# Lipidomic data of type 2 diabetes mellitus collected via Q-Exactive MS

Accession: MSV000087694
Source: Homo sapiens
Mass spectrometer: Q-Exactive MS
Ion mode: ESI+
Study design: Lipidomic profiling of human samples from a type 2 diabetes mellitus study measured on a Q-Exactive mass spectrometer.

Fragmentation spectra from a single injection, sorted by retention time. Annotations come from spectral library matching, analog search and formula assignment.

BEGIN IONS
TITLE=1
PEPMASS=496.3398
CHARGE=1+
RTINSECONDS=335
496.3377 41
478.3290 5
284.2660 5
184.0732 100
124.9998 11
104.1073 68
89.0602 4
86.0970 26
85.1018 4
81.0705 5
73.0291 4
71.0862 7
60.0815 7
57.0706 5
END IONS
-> lysophosphatidylcholine; LPC 16:0; C24H50NO7P; [M+H]+.
Assigned peaks: 57.0706 = C4H9+ | 60.0815 = C3H10N+ | 71.0862 = C5H11+ | 73.0291 = C3H5O2+ | 81.0705 = C6H9+ | 85.1018 = C6H13+ | 86.0970 = C5H12N+ | 104.1073 = C5H14NO+ | 124.9998 = C2H6O4P+ | 184.0732 = C5H15NO4P+ | 478.3290 = C24H49NO6P+ loss of H2O | 496.3377 = C24H51NO7P+ (precursor)

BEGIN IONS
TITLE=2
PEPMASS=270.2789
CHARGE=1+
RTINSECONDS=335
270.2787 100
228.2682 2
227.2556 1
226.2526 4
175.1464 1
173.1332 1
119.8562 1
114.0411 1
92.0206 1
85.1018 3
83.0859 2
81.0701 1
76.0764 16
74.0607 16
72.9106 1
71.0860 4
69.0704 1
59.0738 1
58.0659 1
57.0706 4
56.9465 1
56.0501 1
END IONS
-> Composition C17H36NO+; not identified further.
Assigned peaks: 56.0501 = C3H6N+ | 57.0706 = C4H9+ | 58.0659 = C3H8N+ | 69.0704 = C5H9+ | 71.0860 = C5H11+ | 74.0607 = C3H8NO+ | 76.0764 = C3H10NO+ | 81.0701 = C6H9+ | 83.0859 = C6H11+ | 85.1018 = C6H13+ | 226.2526 = C15H32N+ loss of C2H4O | 228.2682 = C15H34N+ loss of C2H2O | 270.2787 = C17H36NO+ (precursor)

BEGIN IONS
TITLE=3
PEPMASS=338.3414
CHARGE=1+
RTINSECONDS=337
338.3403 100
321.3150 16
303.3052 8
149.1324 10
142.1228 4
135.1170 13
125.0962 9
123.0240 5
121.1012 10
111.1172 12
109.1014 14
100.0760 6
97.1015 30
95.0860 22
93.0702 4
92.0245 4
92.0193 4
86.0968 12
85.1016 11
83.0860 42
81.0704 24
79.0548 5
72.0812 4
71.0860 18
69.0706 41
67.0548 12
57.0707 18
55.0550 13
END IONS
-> C22H43NO, [M+H]+: FA 22:1 amide or an isomer (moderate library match).
Assigned peaks: 55.0550 = C4H7+ | 57.0707 = C4H9+ | 67.0548 = C5H7+ | 69.0706 = C5H9+ | 71.0860 = C5H11+ | 79.0548 = C6H7+ | 81.0704 = C6H9+ | 83.0860 = C6H11+ | 85.1016 = C6H13+ | 93.0702 = C7H9+ | 95.0860 = C7H11+ | 97.1015 = C7H13+ | 100.0760 = C5H10NO+ | 109.1014 = C8H13+ | 111.1172 = C8H15+ | 121.1012 = C9H13+ | 125.0962 = C8H13O+ | 135.1170 = C10H15+ | 142.1228 = C8H16NO+ | 149.1324 = C11H17+ | 303.3052 = C22H39+ loss of H2O + NH3 | 321.3150 = C22H41O+ loss of NH3 | 338.3403 = C22H44NO+ (precursor)

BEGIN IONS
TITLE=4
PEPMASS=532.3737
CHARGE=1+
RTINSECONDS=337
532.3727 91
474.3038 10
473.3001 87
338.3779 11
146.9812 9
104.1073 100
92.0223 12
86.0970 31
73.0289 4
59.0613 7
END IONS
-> Level 3: C26H56NO6P | [M+Na]+ | LPC O-18:0 or isomer.
Assigned peaks: 86.0970 = C5H12N+ | 104.1073 = C5H14NO+ | 146.9812 = C2H5NaO4P+ | 473.3001 = C23H47NaO6P+ loss of C3H9N | 532.3727 = C26H56NNaO6P+ (precursor)

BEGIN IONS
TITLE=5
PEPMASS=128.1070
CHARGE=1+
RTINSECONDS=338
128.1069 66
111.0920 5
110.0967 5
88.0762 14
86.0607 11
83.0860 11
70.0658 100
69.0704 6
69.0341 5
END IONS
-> Composition C7H14NO+; not identified further.
Assigned peaks: 69.0341 = C4H5O+ loss of C3H9N | 69.0704 = C5H9+ loss of C2H5NO | 70.0658 = C4H8N+ loss of C3H6O | 83.0860 = C6H11+ loss of CH3NO | 86.0607 = C4H8NO+ loss of C3H6 | 88.0762 = C4H10NO+ loss of C3H4 | 110.0967 = C7H12N+ loss of H2O | 128.1069 = C7H14NO+ (precursor)

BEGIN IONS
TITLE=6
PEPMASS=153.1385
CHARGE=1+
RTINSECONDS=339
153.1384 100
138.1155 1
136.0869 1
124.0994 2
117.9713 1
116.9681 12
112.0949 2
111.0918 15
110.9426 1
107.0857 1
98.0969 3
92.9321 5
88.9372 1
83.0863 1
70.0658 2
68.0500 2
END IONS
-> Composition C9H17N2+; not identified further.
Assigned peaks: 68.0500 = C4H6N+ loss of C5H11N | 70.0658 = C4H8N+ loss of C5H9N | 83.0863 = C6H11+ loss of C3H6N2 | 98.0969 = C6H12N+ loss of C3H5N | 107.0857 = C8H11+ loss of CH6N2 | 111.0918 = C6H11N2+ loss of C3H6 | 153.1384 = C9H17N2+ (precursor)

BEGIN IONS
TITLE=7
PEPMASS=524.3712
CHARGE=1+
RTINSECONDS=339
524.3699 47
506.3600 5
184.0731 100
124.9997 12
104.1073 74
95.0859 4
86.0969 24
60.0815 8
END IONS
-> Lipid: LPC 18:0 (C26H54NO7P, [M+H]+).
Assigned peaks: 60.0815 = C3H10N+ | 86.0969 = C5H12N+ | 95.0859 = C7H11+ | 104.1073 = C5H14NO+ | 124.9997 = C2H6O4P+ | 184.0731 = C5H15NO4P+ | 524.3699 = C26H55NO7P+ (precursor)

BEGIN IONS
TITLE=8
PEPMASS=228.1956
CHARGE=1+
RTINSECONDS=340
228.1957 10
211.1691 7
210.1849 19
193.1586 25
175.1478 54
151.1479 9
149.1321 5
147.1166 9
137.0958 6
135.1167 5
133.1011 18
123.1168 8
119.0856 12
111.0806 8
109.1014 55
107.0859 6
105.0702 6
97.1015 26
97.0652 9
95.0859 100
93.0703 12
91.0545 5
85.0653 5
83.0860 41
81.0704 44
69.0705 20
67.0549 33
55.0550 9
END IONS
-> Composition C13H26NO2+; not identified further. Class: Fatty Acyls.
Assigned peaks: 55.0550 = C4H7+ | 67.0549 = C5H7+ | 69.0705 = C5H9+ | 81.0704 = C6H9+ | 83.0860 = C6H11+ | 85.0653 = C5H9O+ | 91.0545 = C7H7+ | 93.0703 = C7H9+ | 95.0859 = C7H11+ | 97.0652 = C6H9O+ | 97.1015 = C7H13+ | 105.0702 = C8H9+ | 107.0859 = C8H11+ | 109.1014 = C8H13+ | 111.0806 = C7H11O+ | 119.0856 = C9H11+ | 123.1168 = C9H15+ | 133.1011 = C10H13+ loss of C3H13NO2 | 135.1167 = C10H15+ loss of C3H11NO2 | 147.1166 = C11H15+ loss of C2H11NO2 | 149.1321 = C11H17+ loss of C2H9NO2 | 151.1479 = C11H19+ loss of C2H7NO2 | 175.1478 = C13H19+ loss of 2 H2O + NH3 | 193.1586 = C13H21O+ loss of H2O + NH3 | 210.1849 = C13H24NO+ loss of H2O | 211.1691 = C13H23O2+ loss of NH3 | 228.1957 = C13H26NO2+ (precursor)

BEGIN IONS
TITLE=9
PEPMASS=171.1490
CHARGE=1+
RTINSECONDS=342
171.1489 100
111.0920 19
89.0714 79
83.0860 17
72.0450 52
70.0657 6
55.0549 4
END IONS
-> Likely formula C9H18N2O ([M+H]+, ion C9H19N2O+).
Structure candidates for C9H18N2O [M+H]+, most likely first: 3-Cyclohexyl-1,1-dimethylurea, CN(C)C(=O)NC1CCCCC1 28% | none of these 72%
Assigned peaks: 55.0549 = C4H7+ | 70.0657 = C4H8N+ | 72.0450 = C3H6NO+ loss of C6H13N | 83.0860 = C6H11+ loss of C3H8N2O | 89.0714 = C3H9N2O+ loss of C6H10 | 111.0920 = C6H11N2+ loss of C3H8O | 171.1489 = C9H19N2O+ (precursor)

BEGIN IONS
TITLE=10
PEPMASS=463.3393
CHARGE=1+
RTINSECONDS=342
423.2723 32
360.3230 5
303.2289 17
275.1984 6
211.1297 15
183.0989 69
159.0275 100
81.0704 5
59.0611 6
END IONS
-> Not annotated.

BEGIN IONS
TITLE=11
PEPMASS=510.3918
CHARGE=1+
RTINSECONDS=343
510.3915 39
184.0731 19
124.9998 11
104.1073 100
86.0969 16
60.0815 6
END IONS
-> Lipid LPC O-18:0 (C26H56NO6P, [M+H]+), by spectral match.
Assigned peaks: 60.0815 = C3H10N+ | 86.0969 = C5H12N+ | 104.1073 = C5H14NO+ | 124.9998 = C2H6O4P+ | 184.0731 = C5H15NO4P+ | 510.3915 = C26H57NO6P+ (precursor)

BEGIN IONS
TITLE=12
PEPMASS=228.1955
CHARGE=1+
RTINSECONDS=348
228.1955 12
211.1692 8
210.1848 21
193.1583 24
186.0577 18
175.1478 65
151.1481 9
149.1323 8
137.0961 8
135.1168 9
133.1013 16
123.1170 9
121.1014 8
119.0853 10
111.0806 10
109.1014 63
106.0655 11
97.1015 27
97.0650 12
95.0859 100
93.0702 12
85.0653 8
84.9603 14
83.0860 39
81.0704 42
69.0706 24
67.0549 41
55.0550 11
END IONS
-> Composition C13H26NO2+; not identified further.
Assigned peaks: 55.0550 = C4H7+ | 67.0549 = C5H7+ | 69.0706 = C5H9+ | 81.0704 = C6H9+ | 83.0860 = C6H11+ | 85.0653 = C5H9O+ | 93.0702 = C7H9+ | 95.0859 = C7H11+ | 97.0650 = C6H9O+ | 97.1015 = C7H13+ | 106.0655 = C7H8N+ | 109.1014 = C8H13+ | 111.0806 = C7H11O+ | 119.0853 = C9H11+ | 121.1014 = C9H13+ | 123.1170 = C9H15+ | 133.1013 = C10H13+ loss of C3H13NO2 | 135.1168 = C10H15+ loss of C3H11NO2 | 149.1323 = C11H17+ loss of C2H9NO2 | 151.1481 = C11H19+ loss of C2H7NO2 | 175.1478 = C13H19+ loss of 2 H2O + NH3 | 193.1583 = C13H21O+ loss of H2O + NH3 | 210.1848 = C13H24NO+ loss of H2O | 211.1692 = C13H23O2+ loss of NH3 | 228.1955 = C13H26NO2+ (precursor)

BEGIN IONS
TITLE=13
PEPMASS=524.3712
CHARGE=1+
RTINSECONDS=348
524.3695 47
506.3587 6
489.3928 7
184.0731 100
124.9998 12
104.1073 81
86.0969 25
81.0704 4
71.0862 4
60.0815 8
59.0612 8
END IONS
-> Lipid: LPC 18:0 (C26H54NO7P, [M+H]+).
Assigned peaks: 60.0815 = C3H10N+ | 71.0862 = C5H11+ | 81.0704 = C6H9+ | 86.0969 = C5H12N+ | 104.1073 = C5H14NO+ | 124.9998 = C2H6O4P+ | 184.0731 = C5H15NO4P+ | 524.3695 = C26H55NO7P+ (precursor)

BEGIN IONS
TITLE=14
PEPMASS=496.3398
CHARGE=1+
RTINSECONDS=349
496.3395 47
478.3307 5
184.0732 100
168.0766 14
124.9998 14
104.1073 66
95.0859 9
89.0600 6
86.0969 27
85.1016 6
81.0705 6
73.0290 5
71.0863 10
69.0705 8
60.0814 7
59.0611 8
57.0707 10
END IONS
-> Lipid: LPC 16:0 (C24H50NO7P, [M+H]+).
Assigned peaks: 57.0707 = C4H9+ | 60.0814 = C3H10N+ | 69.0705 = C5H9+ | 71.0863 = C5H11+ | 73.0290 = C3H5O2+ | 81.0705 = C6H9+ | 85.1016 = C6H13+ | 86.0969 = C5H12N+ | 95.0859 = C7H11+ | 104.1073 = C5H14NO+ | 124.9998 = C2H6O4P+ | 184.0732 = C5H15NO4P+ | 478.3307 = C24H49NO6P+ loss of H2O | 496.3395 = C24H51NO7P+ (precursor)

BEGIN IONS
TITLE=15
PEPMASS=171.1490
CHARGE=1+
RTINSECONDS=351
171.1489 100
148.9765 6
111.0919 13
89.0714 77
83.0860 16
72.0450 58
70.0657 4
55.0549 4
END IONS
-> Likely formula C9H18N2O ([M+H]+, ion C9H19N2O+).
Structure candidates for C9H18N2O [M+H]+, most likely first: 3-Cyclohexyl-1,1-dimethylurea, CN(C)C(=O)NC1CCCCC1 28% | none of these 72%
Assigned peaks: 55.0549 = C4H7+ | 70.0657 = C4H8N+ | 72.0450 = C3H6NO+ loss of C6H13N | 83.0860 = C6H11+ loss of C3H8N2O | 89.0714 = C3H9N2O+ loss of C6H10 | 111.0919 = C6H11N2+ loss of C3H8O | 171.1489 = C9H19N2O+ (precursor)

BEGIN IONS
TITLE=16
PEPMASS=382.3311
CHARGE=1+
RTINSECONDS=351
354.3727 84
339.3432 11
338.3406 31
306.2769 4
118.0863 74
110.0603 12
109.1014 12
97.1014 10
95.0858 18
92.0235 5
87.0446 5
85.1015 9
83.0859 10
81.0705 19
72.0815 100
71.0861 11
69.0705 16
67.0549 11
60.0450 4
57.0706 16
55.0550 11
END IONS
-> Likely formula C23H43NO3 ([M+H]+, ion C23H44NO3+). Class: Carboxylic acids and derivatives.
Assigned peaks: 55.0550 = C4H7+ | 57.0706 = C4H9+ | 60.0450 = C2H6NO+ | 67.0549 = C5H7+ | 69.0705 = C5H9+ | 71.0861 = C5H11+ | 72.0815 = C4H10N+ | 81.0705 = C6H9+ | 83.0859 = C6H11+ | 85.1015 = C6H13+ | 87.0446 = C4H7O2+ | 95.0858 = C7H11+ | 97.1014 = C7H13+ | 109.1014 = C8H13+ | 110.0603 = C6H8NO+ | 118.0863 = C5H12NO2+

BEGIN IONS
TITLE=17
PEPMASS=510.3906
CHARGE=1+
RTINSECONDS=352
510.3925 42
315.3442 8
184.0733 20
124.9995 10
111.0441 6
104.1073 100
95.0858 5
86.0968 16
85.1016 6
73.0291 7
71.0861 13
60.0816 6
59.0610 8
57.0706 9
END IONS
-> Level 3: C26H56NO6P | [M+H]+ | LPC O-18:0 or isomer. Branching and the place of the chain on the backbone are not determined.
Assigned peaks: 57.0706 = C4H9+ | 60.0816 = C3H10N+ | 71.0861 = C5H11+ | 85.1016 = C6H13+ | 86.0968 = C5H12N+ | 104.1073 = C5H14NO+ | 124.9995 = C2H6O4P+ | 184.0733 = C5H15NO4P+ | 510.3925 = C26H57NO6P+ (precursor)

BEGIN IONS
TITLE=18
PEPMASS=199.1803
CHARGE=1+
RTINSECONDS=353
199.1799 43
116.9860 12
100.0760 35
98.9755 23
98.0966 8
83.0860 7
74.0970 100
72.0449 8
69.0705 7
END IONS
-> Likely formula C11H22N2O ([M+H]+, ion C11H23N2O+).
Structure candidates for C11H22N2O [M+H]+, most likely first: 3-cyclohexyl-1,1-diethylurea, CCN(CC)C(=O)NC1CCCCC1 14% | none of these 86%
Assigned peaks: 69.0705 = C5H9+ | 72.0449 = C3H6NO+ | 74.0970 = C4H12N+ | 83.0860 = C6H11+ | 98.0966 = C6H12N+ | 100.0760 = C5H10NO+ loss of C6H13N | 199.1799 = C11H23N2O+ (precursor)

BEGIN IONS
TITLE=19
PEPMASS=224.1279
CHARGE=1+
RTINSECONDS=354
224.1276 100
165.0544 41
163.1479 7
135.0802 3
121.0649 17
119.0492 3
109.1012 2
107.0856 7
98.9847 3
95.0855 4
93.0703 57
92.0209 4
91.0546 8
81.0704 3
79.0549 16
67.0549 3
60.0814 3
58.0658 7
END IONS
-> Composition C12H18NO3+; not identified further.
Structure candidates for C12H18NO3 [M]+, most likely first: tyrosine betaine, C[N+](C)(C)C(Cc1ccc(O)cc1)C(=O)O 10% | C[N+](C)(C)CC(OC(=O)O)c1ccccc1 (in silico) 5% | none of these 85%
Assigned peaks: 58.0658 = C3H8N+ | 60.0814 = C3H10N+ | 67.0549 = C5H7+ | 79.0549 = C6H7+ | 81.0704 = C6H9+ | 91.0546 = C7H7+ | 93.0703 = C7H9+ | 95.0855 = C7H11+ | 107.0856 = C8H11+ | 109.1012 = C8H13+ | 119.0492 = C8H7O+ | 121.0649 = C8H9O+ | 135.0802 = C9H11O+ loss of C3H7NO2 | 165.0544 = C9H9O3+ loss of C3H9N | 224.1276 = C12H18NO3+ (precursor)

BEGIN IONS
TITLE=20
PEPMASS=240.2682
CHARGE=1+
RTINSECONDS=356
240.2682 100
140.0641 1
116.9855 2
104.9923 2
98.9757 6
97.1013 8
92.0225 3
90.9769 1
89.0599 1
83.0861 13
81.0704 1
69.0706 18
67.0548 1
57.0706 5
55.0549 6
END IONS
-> Composition C16H34N+; not identified further.
Assigned peaks: 55.0549 = C4H7+ | 57.0706 = C4H9+ | 67.0548 = C5H7+ | 69.0706 = C5H9+ | 81.0704 = C6H9+ | 83.0861 = C6H11+ | 97.1013 = C7H13+ | 240.2682 = C16H34N+ (precursor)

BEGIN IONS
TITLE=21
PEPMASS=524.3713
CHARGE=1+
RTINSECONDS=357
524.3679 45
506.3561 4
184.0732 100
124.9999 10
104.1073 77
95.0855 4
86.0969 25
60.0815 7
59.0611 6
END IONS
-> Level 3: LPC 18:0 | C26H54NO7P | [M+H]+.
Assigned peaks: 60.0815 = C3H10N+ | 86.0969 = C5H12N+ | 95.0855 = C7H11+ | 104.1073 = C5H14NO+ | 124.9999 = C2H6O4P+ | 184.0732 = C5H15NO4P+ | 524.3679 = C26H55NO7P+ (precursor)

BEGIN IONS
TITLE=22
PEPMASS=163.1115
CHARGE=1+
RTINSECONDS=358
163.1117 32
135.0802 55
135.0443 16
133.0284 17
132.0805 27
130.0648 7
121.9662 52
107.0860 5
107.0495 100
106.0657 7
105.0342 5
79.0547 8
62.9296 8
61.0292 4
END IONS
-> Composition C11H15O+; not identified further.
Assigned peaks: 79.0547 = C6H7+ loss of C5H8O | 105.0342 = C7H5O+ loss of C4H10 | 107.0495 = C7H7O+ loss of C4H8 | 107.0860 = C8H11+ loss of C3H4O | 135.0802 = C9H11O+ loss of C2H4 | 163.1117 = C11H15O+ (precursor)
